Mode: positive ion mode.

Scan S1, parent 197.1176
99.0441 (100)(C5H7O2+ (loss of C6H10O)) 83.0493 (31)(C5H7O+) 125.0027 (16) 57.0703 (12)(C4H9+) 158.0029 (11) 106.9919 (10) 153.1387 (10) 139.1120 (9)(C9H15O+ (loss of C2H2O2)) 179.1072 (8)(C11H15O2+ (loss of H2O)) 71.0494 (8)(C4H7O+)
151.1120 (8)(C10H15O+ (loss of CH2O2)) 109.1013 (7)(C8H13+ (loss of C3H4O3)) 97.0649 (7)(C6H9O+) 95.0855 (7)(C7H11+) 81.0701 (7)(C6H9+) 197.1178 (7)(precursor) 121.1014 (6)(C9H13+ (loss of C2H4O3)) 111.0807 (6)(C7H11O+ (loss of C4H6O2))
Annotation?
Likely formula C11H16O3 ([M+H]+, ion C11H17O3+). Confidence 0.91. RT = 3.3 min

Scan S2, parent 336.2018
283.1537 (100)(C15H23O5+ (loss of 2 H2O + NH3)) 227.1278 (72)(C12H19O4+) 191.1068 (57)(C12H15O2+) 301.1643 (56)(C15H25O6+ (loss of H2O + NH3)) 181.1223 (33)(C11H17O2+) 163.1115 (26)(C11H15O+) 95.0491 (24)(C6H7O+) 189.1121 (22)(C9H17O4+) 209.1178 (21)(C12H17O3+) 111.0442 (16)(C6H7O2+)
284.1570 (16) 125.0962 (13)(C8H13O+) 145.1014 (11)(C11H13+) 153.1274 (11)(C10H17O+) 121.1014 (10)(C9H13+) 173.0962 (9)(C12H13O+) 135.1169 (9)(C10H15+) 171.1016 (9)(C9H15O3+)
What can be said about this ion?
Likely formula C15H26O7 ([M+NH4]+, ion C15H30NO7+). Confidence 0.93. RT = 3.1 min

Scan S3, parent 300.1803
265.1433 (100)(C15H21O4+ (loss of H2O + NH3)) 223.1328 (61)(C13H19O3+ (loss of C2H7NO2)) 283.1539 (59)(C15H23O5+ (loss of NH3)) 247.1327 (51)(C15H19O3+ (loss of 2 H2O + NH3)) 99.0441 (44)(C5H7O2+) 205.1224 (27)(C13H17O2+ (loss of C2H9NO3)) 101.0597 (22)(C5H9O2+) 266.1465 (18) 137.0962 (17)(C9H13O+) 74.0967 (17)
163.0753 (14)(C10H11O2+) 85.0286 (13)(C4H5O2+) 285.1336 (12) 97.0649 (12)(C6H9O+) 155.1073 (10)(C9H15O2+) 183.1022 (10)(C10H15O3+) 163.1118 (10)(C11H15O+) 139.0759 (10)(C8H11O2+)
Annotation?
Composition C15H26NO5+; not identified further. Confidence 1.00. RT = 3.2 min

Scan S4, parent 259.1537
139.1120 (100)(C9H15O+) 121.1013 (95)(C9H13+) 225.1484 (75) 81.0700 (67)(C6H9+) 123.1169 (66)(C9H15+) 259.1538 (63)(precursor) 95.0855 (59)(C7H11+) 203.1281 (54)(C10H19O4+ (loss of C3H4O)) 243.1589 (41) 187.1330 (39)(C10H19O3+ (loss of C3H4O2))
241.1433 (39)(C13H21O4+ (loss of H2O)) 93.0698 (37)(C7H9+) 181.1225 (36)(C11H17O2+ (loss of C2H6O3)) 69.0702 (35)(C5H9+) 207.1381 (35) 133.1013 (33)(C10H13+) 101.0597 (25)(C5H9O2+) 97.1011 (24)(C7H13+)
What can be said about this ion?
Composition C13H23O5+; not identified further. Confidence 0.99. RT = 3.2 min

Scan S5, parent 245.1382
191.1069 (100)(C12H15O2+ (loss of 3 H2O)) 163.1117 (98)(C11H15O+ (loss of CH6O4)) 181.1223 (90)(C11H17O2+ (loss of CH2O2 + H2O)) 111.0441 (76)(C6H7O2+) 227.1276 (70)(C12H19O4+ (loss of H2O)) 143.1068 (63)(C8H15O2+) 153.1275 (38)(C10H17O+ (loss of C2H4O4)) 109.1013 (32)(C8H13+) 135.1169 (28)(C10H15+) 67.0545 (27)(C5H7+)
209.1175 (27)(C12H17O3+ (loss of 2 H2O)) 145.1012 (23)(C11H13+) 125.0963 (22)(C8H13O+) 173.0962 (20)(C12H13O+ (loss of H8O4)) 209.1535 (20) 147.1171 (19)(C11H15+ (loss of CH6O5)) 107.0855 (19)(C8H11+) 119.0856 (19)(C9H11+)
What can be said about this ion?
Likely formula C12H20O5 ([M+H]+, ion C12H21O5+). Confidence 0.96. RT = 3.2 min.
Ranked candidates for C12H20O5 [M+H]+: 4-Oxododecanedioic acid, O=C(O)CCCCCCCC(=O)CCC(=O)O, p=18%; not listed, p=82%

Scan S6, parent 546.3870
133.0862 (100)(C6H13O3+) 89.0597 (84)(C4H9O2+) 59.0496 (11)(C3H7O+) 87.0441 (9)(C4H7O2+) 221.1388 (5)(C10H21O5+) 134.0894 (5) 177.1121 (5)(C8H17O4+) 239.1496 (4)(C10H23O6+) 91.8883 (4) 515.0132 (3)
250.1124 (3) 362.2243 (3) 99.0439 (3) 97.0651 (3) 410.0757 (3) 131.0704 (2) 90.0632 (2) 91.9421 (2)
Identity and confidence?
Likely formula C25H52O11 ([M+NH4]+, ion C25H56NO11+). Confidence 0.94. RT = 3.4 min.
Ranked candidates for C25H52O11 [M+NH4]+: CC(CO)OCC(C)OCC(C)OCC(C)OCC(C)OCCOCCOCCOCCOCCO (in silico), p=11%; CC(O)COC(C)COC(C)COC(C)COC(C)COCCOCCOCCOCCOCCO (in silico), p=5%; not listed, p=84%

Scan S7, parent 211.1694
109.1013 (100)(C8H13+) 135.1170 (89)(C10H15+ (loss of C3H8O2)) 95.0855 (32)(C7H11+) 119.0857 (28) 175.1483 (27)(C13H19+ (loss of 2 H2O)) 133.1014 (26)(C10H13+ (loss of C3H10O2)) 107.0855 (21)(C8H11+) 193.1590 (21)(C13H21O+ (loss of H2O)) 137.0963 (19)(C9H13O+ (loss of C4H10O)) 81.0700 (19)(C6H9+)
123.0805 (15)(C8H11O+ (loss of C5H12O)) 121.1013 (14)(C9H13+ (loss of C4H10O2)) 151.1482 (13)(C11H19+ (loss of C2H4O2)) 83.0492 (13)(C5H7O+) 69.0702 (13)(C5H9+) 151.1118 (13)(C10H15O+ (loss of C3H8O)) 123.1170 (12)(C9H15+ (loss of C4H8O2)) 109.0649 (11)(C7H9O+)
Identity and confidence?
Composition C13H23O2+; not identified further. Confidence 1.00. RT = 3.0 min

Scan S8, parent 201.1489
95.0855 (100)(C7H11+) 123.1169 (93)(C9H15+ (loss of C2H6O3)) 119.0857 (87)(C9H11+ (loss of C2H10O3)) 137.0964 (81)(C9H13O+ (loss of C2H8O2)) 167.1066 (72)(C10H15O2+ (loss of CH6O)) 125.0963 (57)(C8H13O+ (loss of C3H8O2)) 121.1014 (41)(C9H13+ (loss of C2H8O3)) 81.0700 (36)(C6H9+) 71.0494 (34)(C4H7O+) 89.0597 (30)
107.0855 (30)(C8H11+ (loss of C3H10O3)) 131.9745 (29) 141.1276 (27)(C9H17O+ (loss of C2H4O2)) 139.1120 (25)(C9H15O+ (loss of C2H6O2)) 123.0805 (25)(C8H11O+ (loss of C3H10O2)) 143.1068 (24)(C8H15O2+ (loss of C3H6O)) 93.0699 (24)(C7H9+) 185.1172 (21)(C10H17O3+ (loss of CH4))
Which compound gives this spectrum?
Likely formula C11H20O3 ([M+H]+, ion C11H21O3+). Confidence 0.91. RT = 2.9 min

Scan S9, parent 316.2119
99.0441 (100)(C5H7O2+) 261.0418 (66) 74.0966 (41) 281.1382 (39) 263.1277 (22) 165.0909 (15)(C10H13O2+) 71.0493 (15)(C4H7O+) 183.1020 (14)(C10H15O3+) 221.1173 (13)(C13H17O3+ (loss of C3H13NO2)) 101.0598 (13)(C5H9O2+)
283.1546 (11) 253.1435 (10)(C14H21O4+ (loss of C2H9NO)) 235.1329 (10)(C14H19O3+ (loss of C2H11NO2)) 262.0454 (10) 243.0318 (9) 107.0857 (8)(C8H11+) 245.1173 (8) 109.0649 (7)(C7H9O+)
Which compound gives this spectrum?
Composition C16H30NO5+; not identified further. Confidence 0.99. RT = 2.9 min

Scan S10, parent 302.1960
267.1590 (100)(C15H23O4+ (loss of H2O + NH3)) 209.1174 (92)(C12H17O3+ (loss of C3H11NO2)) 249.1484 (63)(C15H21O3+ (loss of 2 H2O + NH3)) 167.1067 (25)(C10H15O2+) 268.1624 (20) 99.0441 (17)(C5H7O2+) 231.1379 (16)(C15H19O2+ (loss of H9NO3)) 85.0285 (14)(C4H5O2+) 191.1068 (14)(C12H15O2+) 189.1277 (13)(C13H17O+)
250.1519 (12) 210.1207 (12) 123.0806 (11)(C8H11O+) 149.0962 (11)(C10H13O+) 141.0912 (10)(C8H13O2+) 207.1381 (10)(C13H19O2+ (loss of C2H9NO3)) 163.1118 (9)(C11H15O+) 127.0755 (9)(C7H11O2+)
Which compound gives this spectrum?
Likely formula C15H24O5 ([M+NH4]+, ion C15H28NO5+). Confidence 0.99. RT = 3.0 min

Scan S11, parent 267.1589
99.0441 (100)(C5H7O2+) 267.1570 (100)(precursor) 209.1173 (96)(C12H17O3+ (loss of C3H6O)) 249.1483 (59)(C15H21O3+ (loss of H2O)) 125.0600 (56)(C7H9O2+) 189.1275 (44)(C13H17O+ (loss of C2H6O3)) 123.0806 (37)(C8H11O+) 149.0961 (35)(C10H13O+) 191.1070 (33)(C12H15O2+ (loss of C3H8O2)) 109.0649 (32)(C7H9O+)
69.0337 (31)(C4H5O+) 231.1382 (28)(C15H19O2+ (loss of 2 H2O)) 207.1384 (26)(C13H19O2+ (loss of C2H4O2)) 245.0693 (24) 101.0596 (24)(C5H9O2+) 167.1066 (23)(C10H15O2+) 119.0857 (23)(C9H11+) 135.0806 (21)(C9H11O+)
Identity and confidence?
Composition C15H23O4+; not identified further. Confidence 1.00. May be an in-source fragment of S10. RT = 3.1 min

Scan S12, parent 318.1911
227.1277 (100)(C12H19O4+ (loss of C3H9NO2)) 283.1538 (71)(C15H23O5+ (loss of H2O + NH3)) 163.1116 (51)(C11H15O+) 107.0492 (49)(C7H7O+) 135.1170 (25)(C10H15+) 228.1312 (18) 145.1013 (13)(C11H13+) 95.0855 (12)(C7H11+) 284.1573 (12) 107.0855 (10)(C8H11+)
108.0526 (10) 133.0649 (10)(C9H9O+) 181.1223 (9)(C11H17O2+) 123.0806 (9)(C8H11O+) 209.1171 (7)(C12H17O3+) 169.0860 (7)(C9H13O3+) 121.1012 (7)(C9H13+) 93.0699 (7)(C7H9+)
Identity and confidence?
Likely formula C15H24O6 ([M+NH4]+, ion C15H28NO6+). Confidence 0.96. RT = 3.3 min

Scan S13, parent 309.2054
101.0598 (100)(C5H9O2+) 121.0286 (37)(C7H5O2+) 99.0441 (23)(C5H7O2+) 309.2033 (20)(precursor) 123.0805 (18)(C8H11O+) 107.0856 (14)(C8H11+) 71.0494 (13)(C4H7O+) 125.0963 (13)(C8H13O+) 121.1014 (12)(C9H13+) 109.1013 (11)(C8H13+)
127.1120 (11)(C8H15O+) 163.1117 (11)(C11H15O+) 151.1118 (11)(C10H15O+) 95.0856 (11)(C7H11+) 107.0492 (10)(C7H7O+) 135.0807 (10)(C9H11O+) 291.1949 (10)(C18H27O3+ (loss of H2O)) 127.0755 (9)(C7H11O2+)
Best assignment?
Composition C18H29O4+; not identified further. Confidence 0.97. RT = 3.4 min

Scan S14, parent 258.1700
155.1067 (100)(C9H15O2+) 86.0601 (53)(C4H8NO+) 95.0855 (43)(C7H11+) 104.0706 (38)(C4H10NO2+) 225.1484 (30) 137.0964 (28)(C9H13O+) 119.0857 (24)(C9H11+) 109.1014 (21)(C8H13+) 93.0699 (13)(C7H9+) 156.1102 (11)
207.1379 (10) 87.0440 (10)(C4H7O2+) 240.1585 (9) 99.0440 (8)(C5H7O2+) 258.1700 (8)(precursor) 67.0545 (7)(C5H7+) 71.0494 (7)(C4H7O+) 85.0285 (6)(C4H5O2+)
What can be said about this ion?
Likely formula C13H23NO4 ([M+H]+, ion C13H24NO4+). Confidence 0.87. RT = 3.3 min

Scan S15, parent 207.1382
207.1382 (100)(precursor) 149.0962 (64)(C10H13O+ (loss of C3H6O)) 84.9598 (49) 99.0440 (29)(C5H7O2+) 133.1014 (20)(C10H13+ (loss of C3H6O2)) 125.9863 (15) 107.0855 (15)(C8H11+) 123.0804 (15)(C8H11O+ (loss of C5H8O)) 143.9972 (14) 121.0650 (12)(C8H9O+ (loss of C5H10O))
189.1276 (12)(C13H17O+ (loss of H2O)) 121.1013 (11)(C9H13+ (loss of C4H6O2)) 137.0963 (11)(C9H13O+ (loss of C4H6O)) 93.0699 (10)(C7H9+) 71.0495 (10)(C4H7O+) 119.0857 (10)(C9H11+ (loss of C4H8O2)) 147.1171 (9)(C11H15+ (loss of C2H4O2)) 109.0648 (8)(C7H9O+ (loss of C6H10O))
Best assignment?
Composition C13H19O2+; not identified further. Confidence 1.00. RT = 3.0 min

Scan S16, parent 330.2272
167.1430 (100)(C11H19O+) 149.1325 (52)(C11H17+) 149.0598 (49)(C9H9O2+) 295.1901 (29)(C17H27O4+ (loss of H2O + NH3)) 95.0855 (23)(C7H11+) 107.0856 (21)(C8H11+) 95.0491 (20)(C6H7O+) 125.0598 (18)(C7H9O2+) 277.1797 (18)(C17H25O3+ (loss of 2 H2O + NH3)) 109.1013 (17)(C8H13+)
71.0494 (16)(C4H7O+) 93.0699 (16)(C7H9+) 121.1014 (15)(C9H13+) 125.0962 (14)(C8H13O+) 213.1124 (12)(C11H17O4+) 151.0754 (10)(C9H11O2+) 195.1019 (10) 109.0649 (10)(C7H9O+)
Best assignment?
Likely formula C17H28O5 ([M+NH4]+, ion C17H32NO5+). Confidence 0.93. RT = 3.2 min

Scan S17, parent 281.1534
107.0492 (100)(C7H7O+) 133.0651 (61)(C9H9O+) 147.0807 (32)(C10H11O+) 187.1121 (31)(C13H15O+ (loss of C6H6O)) 161.0961 (13)(C11H13O+) 281.1538 (8)(precursor) 108.0525 (8) 99.0441 (7)(C5H7O2+) 121.0650 (7)(C8H9O+) 134.0682 (6)
145.0650 (5)(C10H9O+) 188.1153 (5) 148.0842 (4) 173.0962 (3) 259.0468 (3) 125.0601 (3) 165.0911 (2) 71.0494 (2)
Annotation?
Composition C19H21O2+; not identified further. Confidence 0.98. RT = 3.1 min

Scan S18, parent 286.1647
269.1381 (100)(C14H21O5+ (loss of NH3)) 125.0599 (92)(C7H9O2+) 251.1277 (79)(C14H19O4+ (loss of H2O + NH3)) 209.1175 (72)(C12H17O3+ (loss of C2H7NO2)) 127.0755 (29)(C7H11O2+) 233.1175 (19)(C14H17O3+ (loss of 2 H2O + NH3)) 184.1698 (17)(C11H22NO+) 101.0597 (15)(C5H9O2+) 181.1223 (15)(C11H17O2+) 219.0969 (13)
97.0648 (13)(C6H9O+) 139.0756 (13)(C8H11O2+) 210.1208 (12) 252.1313 (12) 111.0804 (11)(C7H11O+) 163.1117 (11)(C11H15O+) 270.1417 (11) 95.0854 (11)(C7H11+)
Annotation?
Likely formula C14H20O5 ([M+NH4]+, ion C14H24NO5+). Confidence 0.97. RT = 3.1 min.
Ranked candidates for C14H20O5 [M+NH4]+: CC1(C2CCC(C3(C)CCC(=O)O3)O2)CCC(=O)O1, p=47%; not listed, p=53%

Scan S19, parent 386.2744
89.0597 (100)(C4H9O2+) 133.0862 (31)(C6H13O3+) 177.1123 (25)(C8H17O4+) 87.0441 (22)(C4H7O2+) 74.0966 (11) 91.8892 (6) 131.0705 (6)(C6H11O3+) 183.1017 (4) 235.1539 (4) 263.1258 (4)
59.0496 (4) 151.0756 (4) 369.2484 (4) 123.0807 (3) 336.6967 (3) 222.7910 (3) 303.1375 (3) 95.0856 (2)
Which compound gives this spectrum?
Likely formula C17H36O8 ([M+NH4]+, ion C17H40NO8+). Confidence 0.96. RT = 2.9 min.
Ranked candidates for C17H36O8 [M+NH4]+: CC(O)COC(C)COC(C)COCCOCCOCCOCCO (in silico), p=7%; CC(CO)OCC(C)OCC(C)OCCOCCOCCOCCO (in silico), p=6%; not listed, p=87%

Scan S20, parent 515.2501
191.1432 (100)(C13H19O+) 133.1014 (89)(C10H13+) 137.0964 (37)(C9H13O+) 151.0391 (33)(C8H7O3+) 127.0392 (22)(C6H7O3+) 107.0856 (20)(C8H11+) 192.1469 (15) 134.1047 (14) 149.1325 (14)(C11H17+) 209.1538 (13)(C13H21O2+)
85.0285 (12)(C4H5O2+) 103.0390 (12)(C4H7O3+) 145.0498 (10)(C6H9O4+) 185.0807 (9)(C9H13O4+) 152.0423 (7) 163.0600 (6)(C6H11O5+) 109.0648 (6)(C7H9O+) 69.0338 (6)(C4H5O+)
Which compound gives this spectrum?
Likely formula C25H38O11 ([M+H]+, ion C25H39O11+). Likely class: Saccharolipids. Confidence 0.99. RT = 3.2 min.
Ranked candidates for C25H38O11 [M+H]+: CC1=CC(=O)CC(C)(C)C1C=CC(C)OC1OC(CO)C(O)C(OC(=O)CC(C)(O)CC(=O)O)C1O (in silico), p=8%; CC1=CC(=O)CC(C)(C)C1C=CC(C)OC1OC(COC(=O)CC(C)(O)CC(=O)O)C(O)C(O)C1O (in silico), p=7%; not listed, p=85%

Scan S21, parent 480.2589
107.0492 (100)(C7H7O+) 283.1691 (38)(C19H23O2+) 189.1276 (22)(C13H17O+) 85.0284 (8)(C4H5O2+) 147.0806 (8)(C10H11O+) 108.0525 (7) 284.1725 (7) 133.0649 (6)(C9H9O+) 190.1310 (4) 97.0284 (2)(C5H5O2+)
127.0392 (2)(C6H7O3+) 145.0496 (2)(C6H9O4+) 227.1285 (1) 307.1689 (1) 69.0338 (1)(C4H5O+) 187.1123 (1)(C13H15O+) 125.0962 (1) 121.0649 (1)(C8H9O+)
What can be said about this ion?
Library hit: 2-[1,7-bis(4-hydroxyphenyl)heptan-3-yloxy]-6-(hydroxymethyl)oxane-3,4,5-triol; C25H34O8; [M+NH4]+; OC1C(CO)OC(OC(CCCCc2ccc(O)cc2)CCc2ccc(O)cc2)C(O)C1O. Stereochemistry is not determined. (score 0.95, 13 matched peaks). RT = 3.5 min

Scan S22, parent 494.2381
107.0492 (100)(C7H7O+) 133.0650 (67)(C9H9O+) 297.1484 (15)(C19H21O3+) 177.0912 (9)(C11H13O2+) 191.1068 (8)(C12H15O2+) 108.0526 (7) 149.0598 (7)(C9H9O2+) 134.0683 (6) 279.1378 (4) 165.0909 (3)(C10H13O2+)
298.1516 (3) 315.1583 (3) 121.0649 (2)(C8H9O+) 187.1119 (2) 147.0807 (1) 185.0961 (1) 237.0908 (1) 192.1105 (1)
Annotation?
[M+NH4]+ of 1,7-bis(4-hydroxyphenyl)-5-[(2R,3R,4S,5S,6R)-3,4,5-trihydroxy-6-(hydroxymethyl)oxan-2-yl]oxyheptan-3-one (C25H32O9); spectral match. O=C(CCc1ccc(O)cc1)CC(CCc1ccc(O)cc1)OC1OC(CO)C(O)C(O)C1O Isomers are not excluded. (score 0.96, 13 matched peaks). RT = 3.1 min

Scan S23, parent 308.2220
308.2219 (100)(precursor) 290.2112 (23)(C18H28NO2+ (loss of H2O)) 291.2145 (5) 99.0440 (2)(C5H7O2+) 101.0597 (1)(C5H9O2+) 135.1170 (1)(C10H15+) 255.1594 (1) 125.0962 (1)(C8H13O+) 217.1431 (1) 273.1695 (1)
109.0649 (1)(C7H9O+) 267.1012 (1) 71.0494 (1)(C4H7O+) 107.0855 (1)(C8H11+) 109.1013 (1)(C8H13+) 262.2170 (1)(C17H28NO+ (loss of CH2O2)) 165.0911 (1)(C10H13O2+) 93.0699 (1)(C7H9+)
Annotation?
Composition C18H30NO3+; not identified further. Confidence 1.00. RT = 3.5 min

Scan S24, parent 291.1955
147.1170 (100)(C11H15+) 101.0597 (69)(C5H9O2+) 99.0440 (54)(C5H7O2+) 135.0807 (48)(C9H11O+) 137.0964 (43)(C9H13O+) 133.1013 (35)(C10H13+) 145.1015 (32)(C11H13+) 215.1433 (31)(C15H19O+ (loss of C3H8O2)) 119.0858 (30)(C9H11+) 105.0700 (27)(C8H9+)
95.0856 (26)(C7H11+) 273.1849 (26)(C18H25O2+ (loss of H2O)) 109.1013 (25)(C8H13+) 107.0856 (23)(C8H11+) 109.0649 (22)(C7H9O+) 93.0699 (20)(C7H9+) 153.0910 (20)(C9H13O2+) 149.0961 (20)(C10H13O+)
Best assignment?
Composition C18H27O3+; not identified further. Confidence 1.00. RT = 3.4 min

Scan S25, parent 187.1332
123.1169 (100)(C9H15+ (loss of CH2O2 + H2O)) 81.0700 (49)(C6H9+) 133.1014 (40)(C10H13+ (loss of 3 H2O)) 71.0494 (32)(C4H7O+) 83.0856 (27)(C6H11+) 67.0545 (19)(C5H7+) 93.0699 (18)(C7H9+ (loss of C3H10O3)) 109.1013 (18)(C8H13+ (loss of C2H6O3)) 187.1332 (18)(precursor) 59.0496 (12)(C3H7O+)
72.0811 (11) 111.0806 (10)(C7H11O+ (loss of C3H8O2)) 105.0700 (8)(C8H9+ (loss of C2H10O3)) 169.1223 (8)(C10H17O2+ (loss of H2O)) 124.1205 (7) 55.0547 (7)(C4H7+) 97.1012 (7)(C7H13+ (loss of C3H6O3)) 91.8884 (6)
Which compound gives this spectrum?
Likely formula C10H18O3 ([M+H]+, ion C10H19O3+). Confidence 0.94. RT = 3.4 min

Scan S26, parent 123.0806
123.0806 (100)(precursor) 79.0180 (86)(C5H3O+ (loss of C3H8)) 81.0700 (54)(C6H9+ (loss of C2H2O)) 100.0243 (37) 88.0232 (33) 95.0856 (30)(C7H11+ (loss of CO)) 56.9653 (22) 67.0545 (22)(C5H7+ (loss of C3H4O)) 70.0129 (18) 105.0699 (18)(C8H9+ (loss of H2O))
83.0605 (11) 69.0338 (11)(C4H5O+ (loss of C4H6)) 95.0492 (10)(C6H7O+ (loss of C2H4)) 96.0444 (10) 118.0348 (7) 79.0545 (7)(C6H7+ (loss of C2H4O)) 82.0733 (7) 97.0649 (6)(C6H9O+ (loss of C2H2))
Which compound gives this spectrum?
Likely formula C8H10O ([M+H]+, ion C8H11O+). Confidence 0.95. RT = 2.9 min

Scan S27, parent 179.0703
147.0442 (100)(C9H7O2+ coumaroyl acylium) 179.0704 (58)(precursor) 161.0597 (58)(C10H9O2+ (loss of H2O)) 119.0493 (32)(C8H7O+ (loss of C2H4O2)) 123.0442 (31)(C7H7O2+ (loss of C3H4O)) 99.0441 (30) 55.0183 (29)(C3H3O+) 133.0650 (23)(C9H9O+ (loss of CH2O2)) 105.0700 (17)(C8H9+ (loss of C2H2O3)) 148.0475 (12)
91.0542 (10)(C7H7+ benzyl/tropylium) 111.9684 (7) 95.0491 (7)(C6H7O+ (loss of C4H4O2)) 71.0495 (6) 162.0629 (5) 146.0362 (4) 121.1012 (3) 121.0649 (3)
What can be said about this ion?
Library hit: Coniferyl aldehyde; C10H10O3; [M+H]+; COc1cc(C=CC=O)ccc1O. RT = 3.0 min

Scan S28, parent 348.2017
313.1642 (100)(C16H25O6+ (loss of H2O + NH3)) 125.0599 (93)(C7H9O2+) 295.1535 (75)(C16H23O5+ (loss of 2 H2O + NH3)) 125.0962 (70)(C8H13O+) 189.1122 (65)(C9H17O4+) 97.1012 (41)(C7H13+) 99.0441 (38)(C5H7O2+) 97.0649 (36)(C6H9O+) 157.0859 (34)(C8H13O3+) 55.0547 (33)(C4H7+)
83.0492 (31)(C5H7O+) 171.1016 (31)(C9H15O3+) 153.0910 (26)(C9H13O2+) 81.0700 (25)(C6H9+) 277.1439 (25)(C16H21O4+ (loss of H9NO3)) 71.0495 (25)(C4H7O+) 79.0544 (24)(C6H7+) 59.0496 (24)(C3H7O+)
What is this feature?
Likely formula C16H26O7 ([M+NH4]+, ion C16H30NO7+). Confidence 0.83. RT = 3.5 min.
Ranked candidates for C16H26O7 [M+NH4]+: O=C(O)CCCCCCCC(=O)OC(=O)CCCCCC(=O)O (in silico), p=11%; not listed, p=89%

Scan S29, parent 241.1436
95.0855 (100)(C7H11+) 121.1013 (99)(C9H13+) 99.0441 (82)(C5H7O2+) 181.1225 (78)(C11H17O2+ (loss of C2H4O2)) 165.0910 (55)(C10H13O2+ (loss of C3H8O2)) 125.0964 (55)(C8H13O+) 163.1116 (47)(C11H15O+ (loss of C2H6O3)) 137.0964 (47)(C9H13O+) 139.1119 (45)(C9H15O+) 101.0599 (43)(C5H9O2+)
129.0549 (39)(C6H9O3+) 223.1329 (36)(C13H19O3+ (loss of H2O)) 81.0700 (32)(C6H9+) 123.0807 (30)(C8H11O+) 93.0700 (30)(C7H9+) 109.0649 (29)(C7H9O+) 145.1014 (28)(C11H13+ (loss of C2H8O4)) 205.1228 (28)(C13H17O2+ (loss of 2 H2O))
Annotation?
Composition C13H21O4+; not identified further. Confidence 0.99. RT = 3.2 min

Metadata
Species: Homo sapiens
Acquired on: Q Exactive
Preparation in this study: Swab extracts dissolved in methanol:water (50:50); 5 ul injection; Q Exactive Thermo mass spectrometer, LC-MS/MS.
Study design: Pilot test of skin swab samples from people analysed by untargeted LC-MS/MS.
Method: Q Exactive, LC-MS/MS
Extract: methanol:water (50:50)
Material: skin swab
Project: CMI Loreal pilot swab samples test
